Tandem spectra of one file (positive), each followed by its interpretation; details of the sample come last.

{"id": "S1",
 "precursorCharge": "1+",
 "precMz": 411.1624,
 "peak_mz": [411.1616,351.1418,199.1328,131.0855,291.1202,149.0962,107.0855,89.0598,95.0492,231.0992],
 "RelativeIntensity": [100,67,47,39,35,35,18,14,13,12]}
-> Likely formula C18H28O9 ([M+Na]+, ion C18H28NaO9+). RT 245 s.
Peak assignments: 89.0598: C4H9O2+; 95.0492: C6H7O+; 107.0855: C8H11+; 131.0855: C10H11+; 149.0962: C10H13O+; 199.1328: C11H19O3+; 231.0992: C12H16NaO3+; 291.1202: C14H20NaO5+; 351.1418: C16H24NaO7+ (loss of C2H4O2); 411.1616: C18H28NaO9+ precursor
Structure candidates for C18H28O9 [M+Na]+, most likely first: CC(=O)OCC(OC(C)=O)C1(C)CCC(C(C)(COC(C)=O)OC(C)=O)O1, p=0.09; CC(=O)OCC(C)C(OC(C)=O)C1OC(OC(C)=O)CC(OC(C)=O)C1C, p=0.03; not listed, p=0.88

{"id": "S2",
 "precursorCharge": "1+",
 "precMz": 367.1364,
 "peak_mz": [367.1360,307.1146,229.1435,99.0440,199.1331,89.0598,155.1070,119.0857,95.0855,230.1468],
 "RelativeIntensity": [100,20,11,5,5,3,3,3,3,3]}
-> Likely formula C16H24O8 ([M+Na]+, ion C16H24NaO8+). RT 245 s.
Peak assignments: 89.0598: C4H9O2+; 95.0855: C7H11+; 99.0440: C5H7O2+; 119.0857: C9H11+; 155.1070: C9H15O2+; 199.1331: C11H19O3+; 229.1435: C12H21O4+; 307.1146: C14H20NaO6+ (loss of C2H4O2); 367.1360: C16H24NaO8+ precursor
Structure candidates for C16H24O8 [M+Na]+, most likely first: CC(=O)OC1C(C)C(C)C(OC(C)=O)C(OC(C)=O)C1OC(C)=O, p=0.06; CCCCC(OC(C)=O)C(O)C(O)C1OC(=O)C=CC1OC(C)=O, p=0.04; not listed, p=0.90

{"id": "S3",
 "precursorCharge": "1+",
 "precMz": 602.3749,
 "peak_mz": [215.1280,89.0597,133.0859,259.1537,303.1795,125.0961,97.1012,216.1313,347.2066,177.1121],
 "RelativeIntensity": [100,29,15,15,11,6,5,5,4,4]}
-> Likely formula C27H52O13 ([M+NH4]+, ion C27H56NO13+). RT 246 s.
Peak assignments: 89.0597: C4H9O2+; 97.1012: C7H13+; 125.0961: C8H13O+; 215.1280: C11H19O4+; 259.1537: C13H23O5+; 303.1795: C15H27O6+
Structure candidates for C27H52O13 [M+NH4]+, most likely first: O=C(O)CCCCCCCC(=O)OCCOCCOCCOCCOCCOCCOCCOCCOCCO (in silico), p=0.15; O=C(CCCCCCCC(=O)OCCOCCOCCOCCOCCO)OCCOCCOCCOCCO (in silico), p=0.07; not listed, p=0.78

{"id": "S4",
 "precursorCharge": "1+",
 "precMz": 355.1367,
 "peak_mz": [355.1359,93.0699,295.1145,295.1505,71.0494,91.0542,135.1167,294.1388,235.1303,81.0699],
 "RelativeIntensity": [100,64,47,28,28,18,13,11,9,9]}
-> Likely formula C15H24O8 ([M+Na]+, ion C15H24NaO8+). RT 248 s.
Peak assignments: 71.0494: C4H7O+; 81.0699: C6H9+; 91.0542: C7H7+; 93.0699: C7H9+; 135.1167: C10H15+; 235.1303: C12H20NaO3+; 295.1145: C13H20NaO6+ (loss of C2H4O2); 355.1359: C15H24NaO8+ precursor

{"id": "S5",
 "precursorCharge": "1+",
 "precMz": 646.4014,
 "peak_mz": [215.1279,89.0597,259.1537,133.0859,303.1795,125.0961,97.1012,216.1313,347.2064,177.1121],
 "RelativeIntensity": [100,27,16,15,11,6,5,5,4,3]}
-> Likely formula C29H56O14 ([M+NH4]+, ion C29H60NO14+). RT 249 s.
Peak assignments: 89.0597: C4H9O2+; 97.1012: C7H13+; 125.0961: C8H13O+; 215.1279: C11H19O4+; 259.1537: C13H23O5+; 303.1795: C15H27O6+; 347.2064: C17H31O7+
Structure candidates for C29H56O14 [M+NH4]+, most likely first: O=C(O)CCCCCCCC(=O)OCCOCCOCCOCCOCCOCCOCCOCCOCCOCCO (in silico), p=0.16; not listed, p=0.84

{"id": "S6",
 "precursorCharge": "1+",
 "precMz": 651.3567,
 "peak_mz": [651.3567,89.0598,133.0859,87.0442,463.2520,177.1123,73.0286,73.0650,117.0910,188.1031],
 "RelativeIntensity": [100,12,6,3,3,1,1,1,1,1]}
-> Likely formula C29H56O14 ([M+Na]+, ion C29H56NaO14+). This ion alone may not settle the call. RT 249 s.
Peak assignments: 73.0286: C3H5O2+; 73.0650: C4H9O+; 87.0442: C4H7O2+; 89.0598: C4H9O2+; 117.0910: C6H13O2+; 177.1123: C8H17O4+; 651.3567: C29H56NaO14+ precursor

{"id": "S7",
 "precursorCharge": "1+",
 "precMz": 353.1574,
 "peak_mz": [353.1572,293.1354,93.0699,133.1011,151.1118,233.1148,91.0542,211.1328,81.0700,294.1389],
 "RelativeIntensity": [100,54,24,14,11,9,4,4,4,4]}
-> Likely formula C16H26O7 ([M+Na]+, ion C16H26NaO7+). RT 249 s.
Peak assignments: 81.0700: C6H9+; 91.0542: C7H7+; 93.0699: C7H9+; 151.1118: C10H15O+; 211.1328: C12H19O3+; 233.1148: C12H18NaO3+; 293.1354: C14H22NaO5+ (loss of C2H4O2); 353.1572: C16H26NaO7+ precursor

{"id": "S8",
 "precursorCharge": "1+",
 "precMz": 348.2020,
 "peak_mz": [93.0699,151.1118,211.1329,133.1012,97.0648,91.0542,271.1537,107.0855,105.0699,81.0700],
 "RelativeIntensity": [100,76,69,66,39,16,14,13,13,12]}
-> Likely formula C16H26O7 ([M+NH4]+, ion C16H30NO7+). RT 249 s.
Peak assignments: 81.0700: C6H9+; 91.0542: C7H7+; 93.0699: C7H9+; 97.0648: C6H9O+; 105.0699: C8H9+; 107.0855: C8H11+; 151.1118: C10H15O+; 211.1329: C12H19O3+; 271.1537: C14H23O5+ (loss of C2H7NO2)

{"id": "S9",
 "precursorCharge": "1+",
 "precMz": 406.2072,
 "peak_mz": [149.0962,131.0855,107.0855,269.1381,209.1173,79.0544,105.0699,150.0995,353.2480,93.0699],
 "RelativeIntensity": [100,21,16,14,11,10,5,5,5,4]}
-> Likely formula C18H28O9 ([M+NH4]+, ion C18H32NO9+). RT 250 s.
Peak assignments: 79.0544: C6H7+; 105.0699: C8H9+; 107.0855: C8H11+; 131.0855: C10H11+; 149.0962: C10H13O+; 209.1173: C12H17O3+; 269.1381: C14H21O5+
Structure candidates for C18H28O9 [M+NH4]+, most likely first: CC(=O)OCC(OC(C)=O)C1(C)CCC(C(C)(COC(C)=O)OC(C)=O)O1, p=0.11; not listed, p=0.89

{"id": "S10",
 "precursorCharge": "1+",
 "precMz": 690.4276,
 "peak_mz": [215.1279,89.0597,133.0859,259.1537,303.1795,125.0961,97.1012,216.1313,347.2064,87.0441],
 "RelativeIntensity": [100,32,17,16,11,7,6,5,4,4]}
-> Likely formula C31H60O15 ([M+NH4]+, ion C31H64NO15+). RT 251 s.
Peak assignments: 89.0597: C4H9O2+; 97.1012: C7H13+; 125.0961: C8H13O+; 215.1279: C11H19O4+; 259.1537: C13H23O5+; 303.1795: C15H27O6+
Structure candidates for C31H60O15 [M+NH4]+, most likely first: O=C(O)CCCCCCCC(=O)OCCOCCOCCOCCOCCOCCOCCOCCOCCOCCOCCO (in silico), p=0.20; not listed, p=0.80

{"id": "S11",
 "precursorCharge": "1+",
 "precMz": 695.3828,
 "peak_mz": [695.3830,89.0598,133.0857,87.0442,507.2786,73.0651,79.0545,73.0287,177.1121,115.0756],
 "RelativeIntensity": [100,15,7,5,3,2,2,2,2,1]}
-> Likely formula C31H60O15 ([M+Na]+, ion C31H60NaO15+). This ion alone may not settle the call. RT 251 s.
Peak assignments: 73.0287: C3H5O2+; 73.0651: C4H9O+; 79.0545: C6H7+; 87.0442: C4H7O2+; 89.0598: C4H9O2+; 115.0756: C6H11O2+; 177.1121: C8H17O4+; 695.3830: C31H60NaO15+ precursor

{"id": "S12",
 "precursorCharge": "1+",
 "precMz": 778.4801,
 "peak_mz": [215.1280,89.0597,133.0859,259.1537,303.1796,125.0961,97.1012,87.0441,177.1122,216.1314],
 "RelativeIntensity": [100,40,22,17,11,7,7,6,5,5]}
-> Likely formula C35H68O17 ([M+NH4]+, ion C35H72NO17+). RT 255 s.
Peak assignments: 87.0441: C4H7O2+; 89.0597: C4H9O2+; 97.1012: C7H13+; 125.0961: C8H13O+; 177.1122: C8H17O4+; 215.1280: C11H19O4+; 259.1537: C13H23O5+; 303.1796: C15H27O6+
Structure candidates for C35H68O17 [M+NH4]+, most likely first: O=C(O)CCCCCCCC(=O)OCCOCCOCCOCCOCCOCCOCCOCCOCCOCCOCCOCCOCCO (in silico), p=0.22; not listed, p=0.78

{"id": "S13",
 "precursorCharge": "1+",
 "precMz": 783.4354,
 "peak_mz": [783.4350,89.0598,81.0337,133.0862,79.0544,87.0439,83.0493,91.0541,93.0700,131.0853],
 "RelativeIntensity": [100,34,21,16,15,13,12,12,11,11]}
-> Likely formula C35H68O17 ([M+Na]+, ion C35H68NaO17+). This ion alone may not settle the call. RT 255 s.
Peak assignments: 79.0544: C6H7+; 81.0337: C5H5O+; 83.0493: C5H7O+; 87.0439: C4H7O2+; 89.0598: C4H9O2+; 91.0541: C7H7+; 93.0700: C7H9+; 131.0853: C10H11+; 783.4350: C35H68NaO17+ precursor

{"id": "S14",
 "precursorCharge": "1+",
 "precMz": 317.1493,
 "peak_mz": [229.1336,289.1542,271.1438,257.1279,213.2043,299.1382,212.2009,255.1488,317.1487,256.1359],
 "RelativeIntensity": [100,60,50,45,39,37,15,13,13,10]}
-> Likely formula C17H20N2O4 ([M+H]+, ion C17H21N2O4+). RT 256 s.
Peak assignments: 229.1336: C14H17N2O+ (loss of C3H4O3); 255.1488: C16H19N2O+ (loss of CH2O3); 257.1279: C15H17N2O2+ (loss of C2H4O2); 271.1438: C16H19N2O2+ (loss of CH2O2); 289.1542: C16H21N2O3+ (loss of CO); 299.1382: C17H19N2O3+ (loss of H2O); 317.1487: C17H21N2O4+ precursor
Structure candidates for C17H20N2O4 [M+H]+, most likely first: CCC1=C(C)C(=O)NC1=Cc1[nH]c(C=O)c(CCC(=O)O)c1C (in silico), p=0.11; CCC1=C(C)C(=Cc2[nH]c(C=O)c(CCC(=O)O)c2C)NC1=O (in silico), p=0.05; not listed, p=0.84

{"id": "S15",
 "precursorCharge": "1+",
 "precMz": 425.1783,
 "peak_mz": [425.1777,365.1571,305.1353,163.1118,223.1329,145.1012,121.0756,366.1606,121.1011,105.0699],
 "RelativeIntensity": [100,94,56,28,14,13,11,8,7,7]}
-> Likely formula C19H30O9 ([M+Na]+, ion C19H30NaO9+). RT 258 s.
Peak assignments: 105.0699: C8H9+; 121.1011: C9H13+; 145.1012: C11H13+; 163.1118: C11H15O+; 223.1329: C13H19O3+; 305.1353: C15H22NaO5+; 365.1571: C17H26NaO7+ (loss of C2H4O2); 425.1777: C19H30NaO9+ precursor
Structure candidates for C19H30O9 [M+Na]+, most likely first: CCC(OC(C)=O)C(C)C1OC(OC(C)=O)(C(=O)OC)CC(OC(C)=O)C1C, p=0.07; CC(=O)OCC(OC(C)=O)C(OC(C)=O)C1OC(C)(C)CC(OC(C)=O)C1C, p=0.05; CCC(OC(C)=O)C(OC(C)=O)C1OC(C)(C(=O)OC)CC(OC(C)=O)C1C, p=0.04; CCC(OC(C)=O)C(OC(C)=O)C1OC(OC(C)=O)(C(=O)OC)CC(C)C1C, p=0.04; not listed, p=0.80

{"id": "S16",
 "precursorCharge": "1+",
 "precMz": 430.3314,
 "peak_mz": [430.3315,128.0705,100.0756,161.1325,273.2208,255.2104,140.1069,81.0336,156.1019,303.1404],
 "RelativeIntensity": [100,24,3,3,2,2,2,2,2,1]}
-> Likely formula C27H43NO3 ([M+H]+, ion C27H44NO3+). RT 258 s.
Peak assignments: 81.0336: C5H5O+; 100.0756: C5H10NO+; 128.0705: C6H10NO2+; 140.1069: C8H14NO+; 156.1019: C8H14NO2+; 161.1325: C12H17+; 255.2104: C19H27+; 273.2208: C19H29O+; 430.3315: C27H44NO3+ precursor

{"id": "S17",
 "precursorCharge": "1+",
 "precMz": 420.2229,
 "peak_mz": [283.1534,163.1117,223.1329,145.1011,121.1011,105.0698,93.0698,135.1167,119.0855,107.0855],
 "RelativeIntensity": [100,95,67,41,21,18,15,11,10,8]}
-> Likely formula C19H30O9 ([M+NH4]+, ion C19H34NO9+). RT 258 s.
Peak assignments: 93.0698: C7H9+; 105.0698: C8H9+; 107.0855: C8H11+; 119.0855: C9H11+; 121.1011: C9H13+; 135.1167: C10H15+; 145.1011: C11H13+; 163.1117: C11H15O+; 223.1329: C13H19O3+; 283.1534: C15H23O5+
Structure candidates for C19H30O9 [M+NH4]+, most likely first: CC(=O)OCC(OC(C)=O)C(OC(C)=O)C1OC(C)(C)CC(OC(C)=O)C1C, p=0.07; CCC(OC(C)=O)C(C)C1OC(OC(C)=O)(C(=O)OC)CC(OC(C)=O)C1C, p=0.03; not listed, p=0.90

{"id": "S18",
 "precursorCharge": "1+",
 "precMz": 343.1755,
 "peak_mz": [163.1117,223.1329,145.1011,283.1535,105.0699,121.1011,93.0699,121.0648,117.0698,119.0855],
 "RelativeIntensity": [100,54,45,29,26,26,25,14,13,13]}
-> Likely formula C17H26O7 ([M+H]+, ion C17H27O7+). RT 259 s.
Peak assignments: 93.0699: C7H9+; 105.0699: C8H9+; 117.0698: C9H9+; 119.0855: C9H11+; 121.0648: C8H9O+; 121.1011: C9H13+; 145.1011: C11H13+; 163.1117: C11H15O+; 223.1329: C13H19O3+; 283.1535: C15H23O5+ (loss of C2H4O2)

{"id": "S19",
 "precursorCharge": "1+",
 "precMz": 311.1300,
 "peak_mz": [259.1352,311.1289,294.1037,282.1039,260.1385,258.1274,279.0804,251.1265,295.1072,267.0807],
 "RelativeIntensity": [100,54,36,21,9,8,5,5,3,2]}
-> Unassigned. RT 259 s.

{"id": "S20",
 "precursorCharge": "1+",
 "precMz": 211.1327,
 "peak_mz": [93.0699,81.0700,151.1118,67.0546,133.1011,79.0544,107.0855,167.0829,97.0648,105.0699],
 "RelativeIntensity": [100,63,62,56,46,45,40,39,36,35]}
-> Ion formula C12H19O3+; adduct and structure open. RT 259 s.
Peak assignments: 67.0546: C5H7+; 79.0544: C6H7+; 81.0700: C6H9+; 93.0699: C7H9+; 97.0648: C6H9O+; 105.0699: C8H9+; 107.0855: C8H11+; 151.1118: C10H15O+ (loss of C2H4O2)

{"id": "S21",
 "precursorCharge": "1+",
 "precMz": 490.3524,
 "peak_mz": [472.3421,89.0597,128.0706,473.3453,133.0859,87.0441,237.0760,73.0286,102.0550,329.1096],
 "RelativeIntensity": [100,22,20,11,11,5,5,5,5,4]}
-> Ion formula C29H48NO5+; adduct and structure open. RT 260 s.
Peak assignments: 73.0286: C3H5O2+; 87.0441: C4H7O2+; 102.0550: C4H8NO2+; 128.0706: C6H10NO2+; 237.0760: C12H13O5+; 472.3421: C29H46NO4+ (loss of H2O)

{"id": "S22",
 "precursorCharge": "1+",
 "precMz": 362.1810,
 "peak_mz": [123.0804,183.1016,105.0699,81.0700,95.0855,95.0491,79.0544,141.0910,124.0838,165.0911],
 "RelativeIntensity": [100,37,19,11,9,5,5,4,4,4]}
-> Likely formula C16H24O8 ([M+NH4]+, ion C16H28NO8+). RT 261 s.
Peak assignments: 79.0544: C6H7+; 81.0700: C6H9+; 95.0491: C6H7O+; 95.0855: C7H11+; 105.0699: C8H9+; 123.0804: C8H11O+; 141.0910: C8H13O2+; 183.1016: C10H15O3+

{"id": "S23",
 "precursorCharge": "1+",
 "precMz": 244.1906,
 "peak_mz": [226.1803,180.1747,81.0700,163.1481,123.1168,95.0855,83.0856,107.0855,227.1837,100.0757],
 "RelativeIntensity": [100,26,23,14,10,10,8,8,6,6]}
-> Likely formula C13H25NO3 ([M+H]+, ion C13H26NO3+). Class: Fatty Acyls. RT 262 s.
Peak assignments: 81.0700: C6H9+; 83.0856: C6H11+; 95.0855: C7H11+; 100.0757: C5H10NO+; 107.0855: C8H11+; 123.1168: C9H15+; 163.1481: C12H19+ (loss of CH7NO3); 180.1747: C12H22N+ (loss of CH2O2 + H2O); 226.1803: C13H24NO2+ (loss of H2O)
Structure candidates for C13H25NO3 [M+H]+, most likely first: 13-amino-13-oxotridecanoic acid, NC(=O)CCCCCCCCCCCC(=O)O (in silico), p=0.21; not listed, p=0.79

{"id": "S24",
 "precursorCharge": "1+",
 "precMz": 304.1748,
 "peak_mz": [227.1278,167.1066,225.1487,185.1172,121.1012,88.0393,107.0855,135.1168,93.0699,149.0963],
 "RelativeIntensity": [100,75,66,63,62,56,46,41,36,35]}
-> Ion formula C14H26NO6+; adduct and structure open. RT 262 s.
Peak assignments: 93.0699: C7H9+; 107.0855: C8H11+; 121.1012: C9H13+; 135.1168: C10H15+; 149.0963: C10H13O+; 167.1066: C10H15O2+; 185.1172: C10H17O3+; 225.1487: C13H21O3+ (loss of CH5NO3); 227.1278: C12H19O4+ (loss of C2H7NO2)

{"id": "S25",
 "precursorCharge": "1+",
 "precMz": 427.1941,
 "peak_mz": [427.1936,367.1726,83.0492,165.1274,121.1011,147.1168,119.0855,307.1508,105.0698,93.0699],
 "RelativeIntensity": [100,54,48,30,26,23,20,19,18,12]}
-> Likely formula C19H32O9 ([M+Na]+, ion C19H32NaO9+). RT 262 s.
Peak assignments: 83.0492: C5H7O+; 93.0699: C7H9+; 105.0698: C8H9+; 119.0855: C9H11+; 121.1011: C9H13+; 147.1168: C11H15+; 165.1274: C11H17O+; 307.1508: C15H24NaO5+; 367.1726: C17H28NaO7+ (loss of C2H4O2); 427.1936: C19H32NaO9+ precursor

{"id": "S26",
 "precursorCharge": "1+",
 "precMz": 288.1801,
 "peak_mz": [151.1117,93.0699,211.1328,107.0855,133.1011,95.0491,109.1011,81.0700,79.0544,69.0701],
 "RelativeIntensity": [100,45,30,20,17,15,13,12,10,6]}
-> Likely formula C14H22O5 ([M+NH4]+, ion C14H26NO5+). RT 263 s.
Peak assignments: 69.0701: C5H9+; 79.0544: C6H7+; 81.0700: C6H9+; 93.0699: C7H9+; 95.0491: C6H7O+; 107.0855: C8H11+; 109.1011: C8H13+; 151.1117: C10H15O+; 211.1328: C12H19O3+ (loss of C2H7NO2)

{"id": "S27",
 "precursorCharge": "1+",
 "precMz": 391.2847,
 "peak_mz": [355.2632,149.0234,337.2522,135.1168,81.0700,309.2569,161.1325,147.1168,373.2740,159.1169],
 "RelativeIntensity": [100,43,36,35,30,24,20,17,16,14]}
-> Ion formula C24H39O4+; adduct and structure open. Class: Steroids and steroid derivatives. RT 264 s.
Peak assignments: 81.0700: C6H9+; 135.1168: C10H15+; 147.1168: C11H15+; 149.0234: C8H5O3+; 159.1169: C12H15+; 161.1325: C12H17+; 309.2569: C23H33+ (loss of CH6O4); 337.2522: C24H33O+ (loss of 3 H2O); 355.2632: C24H35O2+ (loss of 2 H2O); 373.2740: C24H37O3+ (loss of H2O)

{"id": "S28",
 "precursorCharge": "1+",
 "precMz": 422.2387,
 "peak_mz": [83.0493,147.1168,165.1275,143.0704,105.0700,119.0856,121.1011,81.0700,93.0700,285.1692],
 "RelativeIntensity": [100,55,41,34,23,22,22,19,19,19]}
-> Likely formula C19H32O9 ([M+NH4]+, ion C19H36NO9+). RT 264 s.
Peak assignments: 81.0700: C6H9+; 83.0493: C5H7O+; 93.0700: C7H9+; 105.0700: C8H9+; 119.0856: C9H11+; 121.1011: C9H13+; 143.0704: C7H11O3+; 147.1168: C11H15+; 165.1275: C11H17O+; 285.1692: C15H25O5+

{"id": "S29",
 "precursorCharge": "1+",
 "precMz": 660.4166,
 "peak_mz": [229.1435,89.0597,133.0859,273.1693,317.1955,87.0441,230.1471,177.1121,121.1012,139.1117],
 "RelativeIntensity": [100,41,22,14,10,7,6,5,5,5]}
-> Likely formula C30H58O14 ([M+NH4]+, ion C30H62NO14+). RT 264 s.
Peak assignments: 87.0441: C4H7O2+; 89.0597: C4H9O2+; 121.1012: C9H13+; 139.1117: C9H15O+; 177.1121: C8H17O4+; 229.1435: C12H21O4+; 273.1693: C14H25O5+; 317.1955: C16H29O6+
Structure candidates for C30H58O14 [M+NH4]+, most likely first: O=C(CCCCCCCCC(=O)OCCOCCOCCOCCOCCO)OCCOCCOCCOCCOCCO (in silico), p=0.11; O=C(O)CCCCCCCCC(=O)OCCOCCOCCOCCOCCOCCOCCOCCOCCOCCO (in silico), p=0.05; not listed, p=0.84

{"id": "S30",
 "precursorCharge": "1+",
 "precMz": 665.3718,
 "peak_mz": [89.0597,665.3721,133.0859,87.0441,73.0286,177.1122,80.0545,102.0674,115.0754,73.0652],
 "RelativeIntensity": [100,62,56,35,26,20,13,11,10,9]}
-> Likely formula C30H58O14 ([M+Na]+, ion C30H58NaO14+). This ion alone may not settle the call. RT 265 s.
Peak assignments: 73.0286: C3H5O2+; 73.0652: C4H9O+; 87.0441: C4H7O2+; 89.0597: C4H9O2+; 115.0754: C6H11O2+; 177.1122: C8H17O4+; 665.3721: C30H58NaO14+ precursor

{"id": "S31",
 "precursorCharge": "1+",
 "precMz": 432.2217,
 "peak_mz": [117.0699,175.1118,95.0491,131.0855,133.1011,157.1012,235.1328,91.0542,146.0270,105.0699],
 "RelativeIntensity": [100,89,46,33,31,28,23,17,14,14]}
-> Likely formula C20H30O9 ([M+NH4]+, ion C20H34NO9+). RT 265 s.
Peak assignments: 91.0542: C7H7+; 95.0491: C6H7O+; 105.0699: C8H9+; 117.0699: C9H9+; 131.0855: C10H11+; 157.1012: C12H13+; 175.1118: C12H15O+; 235.1328: C14H19O3+

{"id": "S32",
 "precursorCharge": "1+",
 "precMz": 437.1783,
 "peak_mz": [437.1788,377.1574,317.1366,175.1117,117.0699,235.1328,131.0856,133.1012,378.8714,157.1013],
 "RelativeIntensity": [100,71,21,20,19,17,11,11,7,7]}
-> Likely formula C20H30O9 ([M+Na]+, ion C20H30NaO9+). RT 266 s.
Peak assignments: 117.0699: C9H9+; 131.0856: C10H11+; 157.1013: C12H13+; 175.1117: C12H15O+; 235.1328: C14H19O3+; 317.1366: C16H22NaO5+; 377.1574: C18H26NaO7+ (loss of C2H4O2); 437.1788: C20H30NaO9+ precursor

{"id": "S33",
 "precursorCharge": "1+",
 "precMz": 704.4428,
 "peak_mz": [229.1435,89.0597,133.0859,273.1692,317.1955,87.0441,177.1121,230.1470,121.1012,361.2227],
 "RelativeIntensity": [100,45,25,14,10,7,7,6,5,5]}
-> Likely formula C32H62O15 ([M+NH4]+, ion C32H66NO15+). RT 267 s.
Peak assignments: 87.0441: C4H7O2+; 89.0597: C4H9O2+; 121.1012: C9H13+; 177.1121: C8H17O4+; 229.1435: C12H21O4+; 273.1692: C14H25O5+; 317.1955: C16H29O6+; 361.2227: C18H33O7+
Structure candidates for C32H62O15 [M+NH4]+, most likely first: O=C(O)CCCCCCCCC(=O)OCCOCCOCCOCCOCCOCCOCCOCCOCCOCCOCCO (in silico), p=0.12; O=C(CCCCCCCCC(=O)OCCOCCOCCOCCOCCOCCO)OCCOCCOCCOCCOCCO (in silico), p=0.04; not listed, p=0.84

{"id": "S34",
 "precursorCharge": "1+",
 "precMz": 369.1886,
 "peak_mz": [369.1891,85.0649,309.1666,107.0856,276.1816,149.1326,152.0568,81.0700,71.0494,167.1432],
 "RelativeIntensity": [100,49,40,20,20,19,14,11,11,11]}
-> Likely formula C17H30O7 ([M+Na]+, ion C17H30NaO7+). RT 267 s.
Peak assignments: 71.0494: C4H7O+; 81.0700: C6H9+; 85.0649: C5H9O+; 107.0856: C8H11+; 149.1326: C11H17+; 167.1432: C11H19O+; 309.1666: C15H26NaO5+ (loss of C2H4O2); 369.1891: C17H30NaO7+ precursor

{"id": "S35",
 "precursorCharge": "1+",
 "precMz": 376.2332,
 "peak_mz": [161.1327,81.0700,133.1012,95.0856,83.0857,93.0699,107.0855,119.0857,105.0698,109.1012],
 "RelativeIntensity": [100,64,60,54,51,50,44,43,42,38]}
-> Ion formula C18H34NO7+; adduct and structure open. RT 267 s.
Peak assignments: 81.0700: C6H9+; 83.0857: C6H11+; 93.0699: C7H9+; 95.0856: C7H11+; 105.0698: C8H9+; 107.0855: C8H11+; 109.1012: C8H13+; 119.0857: C9H11+; 161.1327: C12H17+

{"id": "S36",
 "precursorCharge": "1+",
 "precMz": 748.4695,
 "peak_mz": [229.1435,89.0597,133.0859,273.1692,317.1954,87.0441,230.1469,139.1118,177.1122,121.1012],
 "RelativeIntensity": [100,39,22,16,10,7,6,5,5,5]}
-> Likely formula C34H66O16 ([M+NH4]+, ion C34H70NO16+). RT 268 s.
Peak assignments: 87.0441: C4H7O2+; 89.0597: C4H9O2+; 121.1012: C9H13+; 139.1118: C9H15O+; 177.1122: C8H17O4+; 229.1435: C12H21O4+; 273.1692: C14H25O5+; 317.1954: C16H29O6+
Structure candidates for C34H66O16 [M+NH4]+, most likely first: O=C(O)CCCCCCCCC(=O)OCCOCCOCCOCCOCCOCCOCCOCCOCCOCCOCCOCCO (in silico), p=0.08; O=C(CCCCCCCCC(=O)OCCOCCOCCOCCOCCOCCO)OCCOCCOCCOCCOCCOCCO (in silico), p=0.04; not listed, p=0.88

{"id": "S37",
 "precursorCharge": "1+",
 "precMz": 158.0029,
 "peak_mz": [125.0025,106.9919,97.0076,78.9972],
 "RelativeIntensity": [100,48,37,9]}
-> Not annotated. RT 268 s.

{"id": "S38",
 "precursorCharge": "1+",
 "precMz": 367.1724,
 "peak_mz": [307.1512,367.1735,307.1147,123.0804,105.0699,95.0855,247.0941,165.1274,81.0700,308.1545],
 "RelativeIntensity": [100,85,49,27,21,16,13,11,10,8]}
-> Likely formula C17H28O7 ([M+Na]+, ion C17H28NaO7+). RT 269 s.
Peak assignments: 81.0700: C6H9+; 95.0855: C7H11+; 105.0699: C8H9+; 123.0804: C8H11O+; 165.1274: C11H17O+; 247.0941: C12H16NaO4+; 307.1147: C14H20NaO6+ (loss of C3H8O); 307.1512: C15H24NaO5+ (loss of C2H4O2); 367.1735: C17H28NaO7+ precursor

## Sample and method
Organism: Homo sapiens
MS platform: Q Exactive
Study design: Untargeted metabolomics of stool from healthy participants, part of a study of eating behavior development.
Sample metadata: clinical group: healthy; extract: ethanol-water (9:1); method: C18 RP-UHPLC, Q Exactive, positive mode; material: stool
Study: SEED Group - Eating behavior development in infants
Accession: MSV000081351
